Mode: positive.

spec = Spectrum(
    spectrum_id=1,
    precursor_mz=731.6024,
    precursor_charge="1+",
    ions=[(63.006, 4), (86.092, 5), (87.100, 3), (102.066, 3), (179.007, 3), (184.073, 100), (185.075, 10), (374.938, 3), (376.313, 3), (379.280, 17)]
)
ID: SM 36:1;O2, C41H83N2O6P, [M+H]+; sphingomyelin by its class-specific fragments. RT 518 s.

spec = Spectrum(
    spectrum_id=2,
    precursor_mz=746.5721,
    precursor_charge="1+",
    ions=[(121.101, 11, "C9H13+"), (184.074, 100), (185.077, 9), (308.289, 9), (602.501, 8), (603.532, 29, "C39H71O4+"), (604.535, 17), (605.550, 58, "C39H73O4+"), (606.555, 25), (607.552, 10)]
)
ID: Ion formula C41H81NO8P+; adduct and structure open. Class: Glycerophospholipids. Confidence 0.98. RT 560 s.

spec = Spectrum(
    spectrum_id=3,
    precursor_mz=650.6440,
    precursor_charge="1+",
    ions=[(82.075, 18), (219.196, 12, "C12H27O3+"), (252.270, 12, "C17H34N+"), (263.129, 15), (264.268, 100, "C18H34N+"), (265.269, 29), (278.281, 12, "C19H36N+"), (282.281, 22), (632.651, 15), (647.430, 13)]
)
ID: [M+H]+ of Cer 18:1;O2/24:0, C42H83NO3 (rule-based lipid annotation). Double-bond positions are not determined. RT 606 s.

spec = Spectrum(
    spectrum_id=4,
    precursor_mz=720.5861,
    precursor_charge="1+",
    ions=[(97.064, 16, "C6H9O+"), (125.002, 18), (184.075, 100), (421.321, 16), (424.325, 19), (542.499, 25), (577.516, 40, "C37H69O4+"), (579.513, 17, "C33H72O5P+"), (603.532, 17, "C39H71O4+"), (605.555, 21)]
)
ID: Level 3: PC O-32:0 | C40H82NO7P | [M+H]+. Sum composition; the individual chains are not resolved. RT 628 s.

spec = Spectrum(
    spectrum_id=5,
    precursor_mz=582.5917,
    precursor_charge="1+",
    ions=[(254.281, 8, "C17H36N+"), (255.287, 8), (281.295, 25, "C18H37N2+"), (282.278, 100, "C18H36NO+"), (283.283, 10), (299.306, 59, "C18H39N2O+"), (300.310, 20), (310.310, 10, "C20H40NO+"), (537.534, 15, "C34H69N2O2+"), (538.537, 8)]
)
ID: Ion formula C36H76N3O2+; adduct and structure open. Another ion of the same compound would help confirm this. Confidence 0.95. RT 634 s.

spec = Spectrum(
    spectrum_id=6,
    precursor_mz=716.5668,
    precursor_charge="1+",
    ions=[(252.269, 35, "C17H34N+"), (264.269, 100, "C18H34N+"), (265.271, 33), (272.261, 11), (282.280, 18, "C18H36NO+"), (506.493, 15, "C33H64NO2+"), (518.491, 40, "C34H64NO2+"), (519.497, 17), (520.510, 11, "C34H66NO2+"), (536.503, 28, "C34H66NO3+")]
)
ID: C40H78NO9+; most likely C40H77NO9 as [M+H]+. No structure assigned. Class: Sphingolipids. Confidence 0.98. RT 638 s.

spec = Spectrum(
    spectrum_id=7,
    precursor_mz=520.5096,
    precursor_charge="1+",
    ions=[(93.067, 4), (121.101, 7, "C9H13+"), (179.039, 4), (213.216, 4), (252.264, 8), (264.269, 100, "C18H34N+"), (265.275, 19), (271.098, 4), (282.280, 17, "C18H36NO+"), (520.512, 5, "precursor")]
)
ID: ceramide; Cer 18:1;O2/16:0; C34H67NO3; [M+H-H2O]+. RT 753 s.

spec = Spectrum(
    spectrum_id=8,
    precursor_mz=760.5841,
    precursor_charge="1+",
    ions=[(117.094, 10), (157.118, 9), (184.073, 100), (215.170, 8), (218.925, 10), (275.238, 8, "C19H31O+"), (359.039, 10), (605.106, 10), (756.540, 9), (760.582, 17, "precursor")]
)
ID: phosphatidylcholine; PC 34:1; C42H82NO8P; [M+H]+. Sum composition; the individual chains are not resolved. RT 759 s.

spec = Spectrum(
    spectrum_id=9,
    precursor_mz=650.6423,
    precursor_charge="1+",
    ions=[(185.136, 13), (212.233, 13), (252.269, 21, "C17H34N+"), (264.268, 100, "C18H34N+"), (265.270, 46), (282.278, 14, "C18H36NO+"), (282.341, 14), (513.446, 14), (647.439, 18), (648.447, 14)]
)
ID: Fragments are those of a ceramide. Mass fits Cer 18:1;O2/24:0, C42H83NO3, as [M+H]+. Double-bond positions are not determined. RT 765 s.

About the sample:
Source given for the study: Homo sapiens
Mass spectrometer: maXis
Preparation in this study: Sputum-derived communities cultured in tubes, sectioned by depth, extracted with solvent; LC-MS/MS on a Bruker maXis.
Treatment: untreated
Material: sputum culture section
Study: 3D WinCF Tubes
Keywords: cystic fibrosis
